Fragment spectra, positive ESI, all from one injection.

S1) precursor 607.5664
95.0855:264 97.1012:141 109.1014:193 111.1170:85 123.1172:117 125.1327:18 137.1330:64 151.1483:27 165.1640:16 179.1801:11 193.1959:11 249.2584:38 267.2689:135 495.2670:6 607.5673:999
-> Ion formula C39H75O4+; adduct and structure open. tR 65.2 min.

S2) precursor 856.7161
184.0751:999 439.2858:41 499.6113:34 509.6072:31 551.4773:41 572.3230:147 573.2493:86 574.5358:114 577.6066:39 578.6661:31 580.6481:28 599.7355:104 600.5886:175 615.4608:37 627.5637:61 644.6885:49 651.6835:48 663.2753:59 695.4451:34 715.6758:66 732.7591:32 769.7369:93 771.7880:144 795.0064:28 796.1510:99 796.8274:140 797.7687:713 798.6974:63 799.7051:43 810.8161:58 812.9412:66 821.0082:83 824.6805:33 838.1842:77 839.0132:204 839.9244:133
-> ether phosphatidylcholine; PC O-42:2; C50H98NO7P; [M+H]+. Sum composition; the individual chains are not resolved. tR 81.6 min.

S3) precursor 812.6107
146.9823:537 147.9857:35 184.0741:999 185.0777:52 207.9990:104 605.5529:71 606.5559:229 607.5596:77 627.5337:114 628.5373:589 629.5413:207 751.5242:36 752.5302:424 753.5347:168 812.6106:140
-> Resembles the [M+Na]+ spectrum of PC 36:1 (m/z 810.5983); the precursor differs by +H2. (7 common, 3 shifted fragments) So [M+Na]+ of C44H88NO8P. The link is tentative. tR 59.6 min.

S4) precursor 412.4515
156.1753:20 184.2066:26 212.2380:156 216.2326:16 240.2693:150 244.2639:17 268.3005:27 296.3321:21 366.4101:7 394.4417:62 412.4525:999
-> Ion C27H58NO+, likely [M+H]+ of C27H57NO; structure open. Class: Organonitrogen compounds. tR 52.0 min.

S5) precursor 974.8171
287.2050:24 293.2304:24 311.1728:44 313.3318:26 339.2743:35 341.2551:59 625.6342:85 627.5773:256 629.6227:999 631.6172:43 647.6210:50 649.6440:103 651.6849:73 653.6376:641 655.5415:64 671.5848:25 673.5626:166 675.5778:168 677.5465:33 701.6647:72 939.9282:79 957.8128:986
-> Ion formula C63H108NO6+; adduct and structure open. Class: Glycerolipids. tR 70.3 min.

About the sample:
Source: Homo sapiens
Instrument: LTQ Orbitrap Velos
Sample metadata: method: lipidomics, positive mode; treatment: icMERS-CoV infection; material: Calu-3 2B4 cells; time: 0 hours
Title: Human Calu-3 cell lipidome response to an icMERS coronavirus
